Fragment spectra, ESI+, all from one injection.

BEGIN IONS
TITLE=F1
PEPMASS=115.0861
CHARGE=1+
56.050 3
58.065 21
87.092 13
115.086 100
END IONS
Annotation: The ion is C5H11N2O+. May be an in-source fragment. It comes off at 4.2 min.
Annotated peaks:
  56.050 = C3H6N+ (loss of C2H5NO)
  58.065 = C3H8N+ (loss of C2H3NO)
  87.092 = C4H11N2+ (loss of CO)
  115.086 = C5H11N2O+ precursor

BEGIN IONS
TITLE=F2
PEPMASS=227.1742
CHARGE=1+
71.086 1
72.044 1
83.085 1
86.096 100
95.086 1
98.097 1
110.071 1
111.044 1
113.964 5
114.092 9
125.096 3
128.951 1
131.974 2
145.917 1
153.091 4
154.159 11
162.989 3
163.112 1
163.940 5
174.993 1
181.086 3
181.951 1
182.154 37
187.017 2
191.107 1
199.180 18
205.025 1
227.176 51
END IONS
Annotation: The ion is C12H23N2O2+. Likely class: Carboxylic acids and derivatives. It comes off at 4.3 min.
Annotated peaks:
  86.096 = C5H12N+
  114.092 = C6H12NO+
  153.091 = C9H13O2+ (loss of C3H10N2)
  154.159 = C10H20N+ (loss of C2H3NO2)
  182.154 = C11H20NO+ (loss of CH3NO)
  199.180 = C11H23N2O+ (loss of CO)
  227.176 = C12H23N2O2+ precursor

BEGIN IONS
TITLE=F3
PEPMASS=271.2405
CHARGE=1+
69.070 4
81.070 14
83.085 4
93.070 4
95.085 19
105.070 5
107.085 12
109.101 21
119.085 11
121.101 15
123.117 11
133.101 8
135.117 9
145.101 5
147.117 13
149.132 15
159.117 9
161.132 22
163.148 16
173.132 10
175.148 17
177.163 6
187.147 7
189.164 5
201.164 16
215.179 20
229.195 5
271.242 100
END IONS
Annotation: The ion is C20H31+. It comes off at 4.4 min.
Annotated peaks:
  69.070 = C5H9+
  81.070 = C6H9+
  83.085 = C6H11+
  93.070 = C7H9+
  95.085 = C7H11+
  105.070 = C8H9+
  107.085 = C8H11+
  109.101 = C8H13+
  119.085 = C9H11+
  121.101 = C9H13+
  123.117 = C9H15+
  133.101 = C10H13+
  135.117 = C10H15+
  145.101 = C11H13+
  147.117 = C11H15+
  149.132 = C11H17+
  159.117 = C12H15+
  161.132 = C12H17+
  163.148 = C12H19+
  173.132 = C13H17+ (loss of C7H14)
  175.148 = C13H19+ (loss of C7H12)
  177.163 = C13H21+ (loss of C7H10)
  187.147 = C14H19+ (loss of C6H12)
  189.164 = C14H21+ (loss of C6H10)
  201.164 = C15H21+ (loss of C5H10)
  215.179 = C16H23+ (loss of C4H8)
  229.195 = C17H25+ (loss of C3H6)
  271.242 = C20H31+ precursor

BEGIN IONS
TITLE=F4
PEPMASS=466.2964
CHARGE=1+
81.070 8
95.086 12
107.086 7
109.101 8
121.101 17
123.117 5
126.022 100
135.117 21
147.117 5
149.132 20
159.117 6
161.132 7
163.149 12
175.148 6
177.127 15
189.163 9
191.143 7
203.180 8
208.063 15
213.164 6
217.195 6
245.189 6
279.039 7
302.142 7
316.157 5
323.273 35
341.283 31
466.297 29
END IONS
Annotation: C26H45NO5S, seen as [M+H-H2O]+. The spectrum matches Taurolithocholic acid, CC(CCC(=O)NCCS(=O)(=O)O)C1CCC2C3CCC4CC(O)CCC4(C)C3CCC12C (MSI level 2). Isomers are not excluded. It comes off at 4.4 min.
Annotated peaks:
  81.070 = C6H9+
  95.086 = C7H11+
  107.086 = C8H11+
  109.101 = C8H13+
  121.101 = C9H13+
  123.117 = C9H15+
  126.022 = C2H8NO3S+
  135.117 = C10H15+
  147.117 = C11H15+
  149.132 = C11H17+
  159.117 = C12H15+
  161.132 = C12H17+
  163.149 = C12H19+
  175.148 = C13H19+
  177.127 = C12H17O+
  189.163 = C14H21+
  191.143 = C13H19O+
  203.180 = C15H23+
  208.063 = C7H14NO4S+ from *C(C)CCC(=O)NCCS(=O)(=O)O
  213.164 = C16H21+
  217.195 = C16H25+
  245.189 = C17H25O+
  302.142 = C14H24NO4S+
  316.157 = C15H26NO4S+
  323.273 = C24H35+
  341.283 = C24H37O+
  466.297 = C26H44NO4S+ precursor

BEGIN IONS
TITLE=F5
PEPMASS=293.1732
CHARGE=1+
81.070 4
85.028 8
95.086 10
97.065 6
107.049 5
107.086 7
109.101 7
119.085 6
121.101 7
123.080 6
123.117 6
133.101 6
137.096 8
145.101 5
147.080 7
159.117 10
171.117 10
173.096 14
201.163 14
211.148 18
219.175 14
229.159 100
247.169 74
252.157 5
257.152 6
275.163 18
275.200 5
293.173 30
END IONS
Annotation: Ion C17H25O4+, likely [M+H]+ of C17H24O4; structure open. It comes off at 4.5 min.
Ranked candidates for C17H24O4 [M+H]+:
  40% Aquilarabietic acid K, CC1(C(=O)O)CCCC2(C)C3CCC(=O)CC3C(=O)CC12
  6% CC1(C(=O)O)CCCC2(C)C1CCC13OC1C(=O)CCC23
  5% CC1(C(=O)O)CCCC2(C)C1CCC1=CC(=O)CCC12O
  49% none of these
Annotated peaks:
  81.070 = C6H9+
  85.028 = C4H5O2+
  95.086 = C7H11+
  97.065 = C6H9O+
  107.049 = C7H7O+
  107.086 = C8H11+
  109.101 = C8H13+
  119.085 = C9H11+
  121.101 = C9H13+
  123.080 = C8H11O+
  123.117 = C9H15+
  133.101 = C10H13+
  137.096 = C9H13O+
  145.101 = C11H13+
  147.080 = C10H11O+
  159.117 = C12H15+
  171.117 = C13H15+
  173.096 = C12H13O+
  201.163 = C15H21+ (loss of C2H4O4)
  211.148 = C16H19+ (loss of CH6O4)
  219.175 = C15H23O+ (loss of C2H2O3)
  229.159 = C16H21O+ (loss of CH2O2 + H2O)
  247.169 = C16H23O2+ (loss of CH2O2)
  275.163 = C17H23O3+ (loss of H2O)
  293.173 = C17H25O4+ precursor

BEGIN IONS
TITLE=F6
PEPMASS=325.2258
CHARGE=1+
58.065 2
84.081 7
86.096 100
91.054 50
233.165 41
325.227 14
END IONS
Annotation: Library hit: Denatonium; C21H29N2O; [M]+; CC[N+](CC)(CC(=O)Nc1c(C)cccc1C)Cc1ccccc1. Belongs to Organic acids and derivatives / Carboxylic acids and derivatives. It comes off at 4.5 min.
Annotated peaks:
  58.065 = C3H8N+
  84.081 = C5H10N+
  86.096 = C5H12N+
  91.054 = C7H7+ benzyl/tropylium
  233.165 = C14H21N2O+ (loss of C7H8)
  325.227 = C21H29N2O+ precursor

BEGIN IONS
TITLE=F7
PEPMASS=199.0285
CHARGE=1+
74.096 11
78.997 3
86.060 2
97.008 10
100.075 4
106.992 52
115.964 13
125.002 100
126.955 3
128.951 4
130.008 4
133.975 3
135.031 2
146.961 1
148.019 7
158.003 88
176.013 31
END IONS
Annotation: Unassigned. It comes off at 4.5 min.

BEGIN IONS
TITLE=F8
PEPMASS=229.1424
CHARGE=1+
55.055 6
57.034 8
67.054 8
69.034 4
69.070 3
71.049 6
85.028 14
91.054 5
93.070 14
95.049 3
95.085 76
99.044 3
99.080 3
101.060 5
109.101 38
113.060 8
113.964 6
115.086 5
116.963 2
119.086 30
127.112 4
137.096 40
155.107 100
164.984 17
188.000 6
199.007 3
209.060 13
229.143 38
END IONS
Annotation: Ion C12H21O4+, likely [M+H]+ of C12H20O4; structure open. It comes off at 4.5 min.
Annotated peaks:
  55.055 = C4H7+
  57.034 = C3H5O+
  67.054 = C5H7+
  69.034 = C4H5O+
  71.049 = C4H7O+
  85.028 = C4H5O2+
  91.054 = C7H7+
  93.070 = C7H9+
  95.085 = C7H11+
  101.060 = C5H9O2+
  109.101 = C8H13+
  113.060 = C6H9O2+
  119.086 = C9H11+
  137.096 = C9H13O+ (loss of C3H8O3)
  155.107 = C9H15O2+ (loss of C3H6O2)
  229.143 = C12H21O4+ precursor

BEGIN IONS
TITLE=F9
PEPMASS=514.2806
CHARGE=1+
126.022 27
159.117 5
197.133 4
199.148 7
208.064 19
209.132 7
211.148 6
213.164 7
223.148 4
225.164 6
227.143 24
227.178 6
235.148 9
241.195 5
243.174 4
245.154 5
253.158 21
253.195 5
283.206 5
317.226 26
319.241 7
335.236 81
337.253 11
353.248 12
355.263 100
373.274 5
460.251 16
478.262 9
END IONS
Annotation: Ion C26H44NO7S+, likely [M+H]+ of C26H43NO7S; structure open. Likely class: Steroids and steroid derivatives. It comes off at 4.5 min.
Ranked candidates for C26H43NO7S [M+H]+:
  7% 7-oxo-taurodeoxycholate, CC(CCC(=O)NCCS(=O)(=O)O)C1CCC2C3C(=O)CC4CC(O)CCC4(C)C3CC(O)C12C
  5% CC(CCC(=O)NCCS(=O)(=O)O)C1CCC23C4C(CC(O)C12C)C1(C)CCC(O)CC1CC43O
  3% CC(CCC(=O)NCCS(=O)(=O)O)C1CCC2C3C(=O)C(O)C4CC(O)CCC4(C)C3CCC12C (in silico)
  85% none of these
Annotated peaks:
  126.022 = C2H8NO3S+
  159.117 = C12H15+
  199.148 = C15H19+
  208.064 = C7H14NO4S+
  209.132 = C16H17+
  211.148 = C16H19+
  213.164 = C16H21+
  223.148 = C17H19+
  225.164 = C17H21+
  227.143 = C16H19O+
  235.148 = C18H19+
  241.195 = C18H25+
  243.174 = C17H23O+
  245.154 = C16H21O2+
  253.158 = C18H21O+
  253.195 = C19H25+
  283.206 = C20H27O+
  317.226 = C24H29+
  319.241 = C24H31+
  335.236 = C24H31O+
  337.253 = C24H33O+
  353.248 = C24H33O2+
  355.263 = C24H35O2+
  373.274 = C24H37O3+
  460.251 = C26H38NO4S+ (loss of 3 H2O)
  478.262 = C26H40NO5S+ (loss of 2 H2O)

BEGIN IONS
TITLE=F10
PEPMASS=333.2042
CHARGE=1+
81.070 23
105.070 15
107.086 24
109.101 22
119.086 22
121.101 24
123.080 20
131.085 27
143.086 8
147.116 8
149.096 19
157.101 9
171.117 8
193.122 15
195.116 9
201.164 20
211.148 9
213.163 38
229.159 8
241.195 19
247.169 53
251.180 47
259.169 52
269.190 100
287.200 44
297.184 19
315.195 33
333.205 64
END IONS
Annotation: Ion C20H29O4+, likely [M+H]+ of C20H28O4; structure open. It comes off at 4.7 min.
Ranked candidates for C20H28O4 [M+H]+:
  16% CC(C)(O)c1ccc2c(c1)C(O)CC1C(C)(C(=O)O)CCCC21C
  15% Gibberellin A12, C=C1CC23CC1CCC2C1(C)CCCC(C)(C(=O)O)C1C3C(=O)O
  7% C=C1CC23CC1C(O)CC2C1(C)CCCC(C)(C(=O)O)C1C3C=O
  5% C=C1C(=O)OC23CCC4C(C)(C(=O)O)CCCC4(C)C2CCC1C3
  57% none of these
Annotated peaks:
  81.070 = C6H9+
  105.070 = C8H9+
  107.086 = C8H11+
  109.101 = C8H13+
  119.086 = C9H11+
  121.101 = C9H13+
  123.080 = C8H11O+
  131.085 = C10H11+
  143.086 = C11H11+
  147.116 = C11H15+
  149.096 = C10H13O+
  157.101 = C12H13+
  171.117 = C13H15+
  193.122 = C12H17O2+
  201.164 = C15H21+
  211.148 = C16H19+
  213.163 = C16H21+
  229.159 = C16H21O+
  241.195 = C18H25+ (loss of C2H4O4)
  247.169 = C16H23O2+ (loss of C4H6O2)
  251.180 = C19H23+ (loss of CH6O4)
  259.169 = C17H23O2+ (loss of C3H6O2)
  269.190 = C19H25O+ (loss of CH2O2 + H2O)
  287.200 = C19H27O2+ (loss of CH2O2)
  297.184 = C20H25O2+ (loss of 2 H2O)
  315.195 = C20H27O3+ (loss of H2O)
  333.205 = C20H29O4+ precursor

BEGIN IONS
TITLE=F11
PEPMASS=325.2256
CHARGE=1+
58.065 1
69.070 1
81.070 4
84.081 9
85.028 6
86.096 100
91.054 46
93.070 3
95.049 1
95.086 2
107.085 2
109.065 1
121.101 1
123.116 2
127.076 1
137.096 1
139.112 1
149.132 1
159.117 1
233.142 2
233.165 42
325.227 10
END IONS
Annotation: C21H29N2O, seen as [M]+. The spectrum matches Denatonium, CC[N+](CC)(CC(=O)Nc1c(C)cccc1C)Cc1ccccc1 (MSI level 2). Class: Organic acids and derivatives > Carboxylic acids and derivatives. It comes off at 4.7 min.
Annotated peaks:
  58.065 = C3H8N+
  84.081 = C5H10N+
  86.096 = C5H12N+
  91.054 = C7H7+ benzyl/tropylium
  233.165 = C14H21N2O+ (loss of C7H8)
  325.227 = C21H29N2O+ precursor

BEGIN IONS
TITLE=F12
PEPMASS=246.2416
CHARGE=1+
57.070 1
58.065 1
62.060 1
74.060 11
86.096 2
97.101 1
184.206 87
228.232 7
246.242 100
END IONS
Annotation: Ion C14H32NO2+, likely [M+H]+ of C14H31NO2; structure open. It comes off at 4.8 min.
Annotated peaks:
  74.060 = C3H8NO+
  184.206 = C12H26N+ (loss of C2H6O2)
  228.232 = C14H30NO+ (loss of H2O)
  246.242 = C14H32NO2+ precursor

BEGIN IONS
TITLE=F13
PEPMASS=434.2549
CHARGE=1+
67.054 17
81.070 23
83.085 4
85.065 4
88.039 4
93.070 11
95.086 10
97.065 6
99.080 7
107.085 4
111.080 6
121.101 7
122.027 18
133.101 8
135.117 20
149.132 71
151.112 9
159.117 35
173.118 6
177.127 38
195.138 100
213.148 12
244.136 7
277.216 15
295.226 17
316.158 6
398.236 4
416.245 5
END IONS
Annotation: Ion C21H40NO6S+, likely [M+H]+ of C21H39NO6S; structure open. It comes off at 4.8 min.
Ranked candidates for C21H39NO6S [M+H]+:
  12% CCCCCC(O)C(O)C(C=CCCCCCCCC(=O)O)SCC(N)C(=O)O (in silico)
  88% none of these
Annotated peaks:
  67.054 = C5H7+
  81.070 = C6H9+
  93.070 = C7H9+
  95.086 = C7H11+
  97.065 = C6H9O+
  99.080 = C6H11O+
  107.085 = C8H11+
  111.080 = C7H11O+
  121.101 = C9H13+
  122.027 = C3H8NO2S+
  133.101 = C10H13+
  135.117 = C10H15+
  149.132 = C11H17+
  151.112 = C10H15O+
  159.117 = C12H15+
  173.118 = C9H17O3+
  177.127 = C12H17O+
  195.138 = C12H19O2+
  213.148 = C12H21O3+
  244.136 = C12H22NO2S+
  277.216 = C18H29O2+
  295.226 = C18H31O3+
  316.158 = C15H26NO4S+
  398.236 = C21H36NO4S+ (loss of 2 H2O)
  416.245 = C21H38NO5S+ (loss of H2O)

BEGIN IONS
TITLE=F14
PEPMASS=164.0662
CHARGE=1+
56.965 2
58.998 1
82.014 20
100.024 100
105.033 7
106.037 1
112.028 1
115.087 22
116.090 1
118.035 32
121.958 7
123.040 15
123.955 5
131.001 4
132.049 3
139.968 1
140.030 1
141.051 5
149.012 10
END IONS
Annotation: Unknown. It comes off at 4.9 min.

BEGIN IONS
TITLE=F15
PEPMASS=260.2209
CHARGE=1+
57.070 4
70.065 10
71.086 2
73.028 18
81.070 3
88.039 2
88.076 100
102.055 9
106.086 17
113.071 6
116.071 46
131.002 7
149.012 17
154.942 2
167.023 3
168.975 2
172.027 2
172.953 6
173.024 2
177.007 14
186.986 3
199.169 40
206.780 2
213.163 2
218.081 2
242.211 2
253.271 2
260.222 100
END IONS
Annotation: Ion C14H30NO3+, likely [M+H]+ of C14H29NO3; structure open. It comes off at 4.9 min.
Ranked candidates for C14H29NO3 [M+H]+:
  41% N,N-bis(2-hydroxyethyl)decanamide, CCCCCCCCCC(=O)N(CCO)CCO
  59% none of these
Annotated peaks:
  70.065 = C4H8N+
  73.028 = C3H5O2+
  88.076 = C4H10NO+
  102.055 = C4H8NO2+
  106.086 = C4H12NO2+
  116.071 = C5H10NO2+
  199.169 = C12H23O2+ (loss of C2H7NO)
  260.222 = C14H30NO3+ precursor

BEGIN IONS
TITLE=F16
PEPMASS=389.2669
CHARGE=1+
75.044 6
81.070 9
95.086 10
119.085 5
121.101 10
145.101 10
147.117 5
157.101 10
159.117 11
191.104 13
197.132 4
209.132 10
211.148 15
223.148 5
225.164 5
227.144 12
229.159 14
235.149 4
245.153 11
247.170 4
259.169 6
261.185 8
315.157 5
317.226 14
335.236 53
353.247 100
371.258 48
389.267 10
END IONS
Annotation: The ion is C24H37O4+. It comes off at 4.9 min.
Annotated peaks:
  75.044 = C3H7O2+
  81.070 = C6H9+
  95.086 = C7H11+
  119.085 = C9H11+
  121.101 = C9H13+
  145.101 = C11H13+
  147.117 = C11H15+
  157.101 = C12H13+
  159.117 = C12H15+
  197.132 = C15H17+
  209.132 = C16H17+
  211.148 = C16H19+
  225.164 = C17H21+
  227.144 = C16H19O+
  229.159 = C16H21O+
  245.153 = C16H21O2+
  247.170 = C16H23O2+
  259.169 = C17H23O2+
  261.185 = C17H25O2+
  317.226 = C24H29+ (loss of H8O4)
  335.236 = C24H31O+ (loss of 3 H2O)
  353.247 = C24H33O2+ (loss of 2 H2O)
  371.258 = C24H35O3+ (loss of H2O)
  389.267 = C24H37O4+ precursor

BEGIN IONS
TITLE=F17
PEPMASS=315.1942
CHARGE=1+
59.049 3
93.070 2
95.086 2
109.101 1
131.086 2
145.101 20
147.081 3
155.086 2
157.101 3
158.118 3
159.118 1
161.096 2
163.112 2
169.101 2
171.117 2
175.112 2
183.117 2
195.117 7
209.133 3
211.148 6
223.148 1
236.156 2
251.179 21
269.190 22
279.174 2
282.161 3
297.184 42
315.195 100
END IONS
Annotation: The ion is C20H27O3+. Likely class: Prenol lipids. It comes off at 5.0 min.
Annotated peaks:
  59.049 = C3H7O+
  95.086 = C7H11+
  131.086 = C10H11+
  145.101 = C11H13+
  147.081 = C10H11O+
  155.086 = C12H11+
  157.101 = C12H13+
  171.117 = C13H15+
  175.112 = C12H15O+
  183.117 = C14H15+
  195.117 = C15H15+
  209.133 = C16H17+
  211.148 = C16H19+
  251.179 = C19H23+ (loss of CH2O2 + H2O)
  269.190 = C19H25O+ (loss of CH2O2)
  297.184 = C20H25O2+ (loss of H2O)
  315.195 = C20H27O3+ precursor

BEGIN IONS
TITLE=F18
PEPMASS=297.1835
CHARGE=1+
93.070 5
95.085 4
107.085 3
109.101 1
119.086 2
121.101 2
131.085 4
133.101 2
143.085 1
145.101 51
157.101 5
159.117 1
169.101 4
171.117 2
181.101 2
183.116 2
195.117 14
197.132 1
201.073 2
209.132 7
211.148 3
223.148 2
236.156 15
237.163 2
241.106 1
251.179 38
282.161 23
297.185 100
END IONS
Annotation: The ion is C20H25O2+. Likely class: Prenol lipids. It comes off at 5.0 min.
Annotated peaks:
  93.070 = C7H9+
  95.085 = C7H11+
  107.085 = C8H11+
  119.086 = C9H11+
  121.101 = C9H13+
  131.085 = C10H11+
  133.101 = C10H13+
  145.101 = C11H13+
  157.101 = C12H13+
  169.101 = C13H13+
  181.101 = C14H13+
  183.116 = C14H15+
  195.117 = C15H15+
  209.132 = C16H17+ (loss of C4H8O2)
  211.148 = C16H19+ (loss of C4H6O2)
  236.156 = C18H20+•
  237.163 = C18H21+ (loss of C2H4O2)
  251.179 = C19H23+ (loss of CH2O2)
  282.161 = C19H22O2+•
  297.185 = C20H25O2+ precursor

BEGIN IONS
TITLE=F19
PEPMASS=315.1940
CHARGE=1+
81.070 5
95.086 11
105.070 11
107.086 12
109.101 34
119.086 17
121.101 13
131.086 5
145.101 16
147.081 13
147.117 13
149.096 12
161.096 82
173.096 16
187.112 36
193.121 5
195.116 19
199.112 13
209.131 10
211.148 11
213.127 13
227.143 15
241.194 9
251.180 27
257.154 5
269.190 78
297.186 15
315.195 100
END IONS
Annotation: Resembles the [M+H-H2O]+ spectrum of 7-hydroxy-1,4a-dimethyl-9-oxo-7-propan-2-yl-2,3,4,4b,5,6,10,10a-octahydrophenanthrene-1-carboxylic acid (CC(C)C1(O)C=C2C(=O)CC3C(C)(C(=O)O)CCCC3(C)C2CC1, m/z 317.2111); the precursor differs by -H2. Ion formula C20H27O3+. The scaffold is a hypothesis. It comes off at 5.1 min.
Annotated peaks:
  81.070 = C6H9+
  95.086 = C7H11+
  105.070 = C8H9+
  107.086 = C8H11+
  109.101 = C8H13+
  119.086 = C9H11+
  121.101 = C9H13+
  131.086 = C10H11+
  145.101 = C11H13+
  147.081 = C10H11O+
  147.117 = C11H15+
  149.096 = C10H13O+
  161.096 = C11H13O+
  173.096 = C12H13O+
  187.112 = C13H15O+
  195.116 = C15H15+
  199.112 = C14H15O+
  209.131 = C16H17+
  211.148 = C16H19+
  213.127 = C15H17O+
  227.143 = C16H19O+ (loss of C4H8O2)
  241.194 = C18H25+ (loss of C2H2O3)
  251.180 = C19H23+ (loss of CH2O2 + H2O)
  269.190 = C19H25O+ (loss of CH2O2)
  297.186 = C20H25O2+ (loss of H2O)
  315.195 = C20H27O3+ precursor

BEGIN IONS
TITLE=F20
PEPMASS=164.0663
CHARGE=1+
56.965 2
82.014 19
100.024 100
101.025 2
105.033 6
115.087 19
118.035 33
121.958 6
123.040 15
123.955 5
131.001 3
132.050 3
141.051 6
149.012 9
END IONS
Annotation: No annotation. It comes off at 5.2 min.

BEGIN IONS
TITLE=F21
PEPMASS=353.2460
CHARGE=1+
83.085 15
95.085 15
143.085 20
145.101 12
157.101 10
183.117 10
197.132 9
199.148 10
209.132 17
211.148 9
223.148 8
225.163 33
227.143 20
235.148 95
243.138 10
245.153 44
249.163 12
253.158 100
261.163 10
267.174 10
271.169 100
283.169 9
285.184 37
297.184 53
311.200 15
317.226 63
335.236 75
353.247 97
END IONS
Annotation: The ion is C24H33O2+. Likely class: Steroids and steroid derivatives. It comes off at 5.2 min.
Annotated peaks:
  83.085 = C6H11+
  95.085 = C7H11+
  143.085 = C11H11+
  145.101 = C11H13+
  157.101 = C12H13+
  183.117 = C14H15+
  197.132 = C15H17+
  199.148 = C15H19+
  209.132 = C16H17+
  211.148 = C16H19+
  223.148 = C17H19+
  225.163 = C17H21+
  227.143 = C16H19O+
  235.148 = C18H19+
  243.138 = C16H19O2+
  245.153 = C16H21O2+
  249.163 = C19H21+
  253.158 = C18H21O+
  267.174 = C19H23O+ (loss of C5H10O)
  271.169 = C18H23O2+ (loss of C6H10)
  283.169 = C19H23O2+ (loss of C5H10)
  285.184 = C19H25O2+ (loss of C5H8)
  297.184 = C20H25O2+ (loss of C4H8)
  311.200 = C21H27O2+ (loss of C3H6)
  317.226 = C24H29+ (loss of 2 H2O)
  335.236 = C24H31O+ (loss of H2O)
  353.247 = C24H33O2+ precursor

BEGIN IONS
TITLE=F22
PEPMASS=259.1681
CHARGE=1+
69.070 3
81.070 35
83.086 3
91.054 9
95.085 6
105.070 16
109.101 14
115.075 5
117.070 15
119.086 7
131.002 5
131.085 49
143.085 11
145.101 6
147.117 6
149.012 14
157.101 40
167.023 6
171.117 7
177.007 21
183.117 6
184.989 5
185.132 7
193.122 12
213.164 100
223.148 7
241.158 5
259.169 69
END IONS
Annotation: The ion is C17H23O2+. It comes off at 5.3 min.
Annotated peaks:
  81.070 = C6H9+
  91.054 = C7H7+
  95.085 = C7H11+
  105.070 = C8H9+
  109.101 = C8H13+
  115.075 = C6H11O2+
  117.070 = C9H9+
  119.086 = C9H11+
  131.085 = C10H11+
  143.085 = C11H11+
  145.101 = C11H13+
  147.117 = C11H15+
  157.101 = C12H13+
  171.117 = C13H15+ (loss of C4H8O2)
  183.117 = C14H15+ (loss of C3H8O2)
  185.132 = C14H17+ (loss of C3H6O2)
  193.122 = C12H17O2+ (loss of C5H6)
  213.164 = C16H21+ (loss of CH2O2)
  223.148 = C17H19+ (loss of 2 H2O)
  241.158 = C17H21O+ (loss of H2O)
  259.169 = C17H23O2+ precursor

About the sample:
Organism or sample type: Nasua nasua
Acquired on: Q Exactive
Method: LC-MS/MS, Q Exactive, DDA
Extract: 50% methanol
Material: feces
Data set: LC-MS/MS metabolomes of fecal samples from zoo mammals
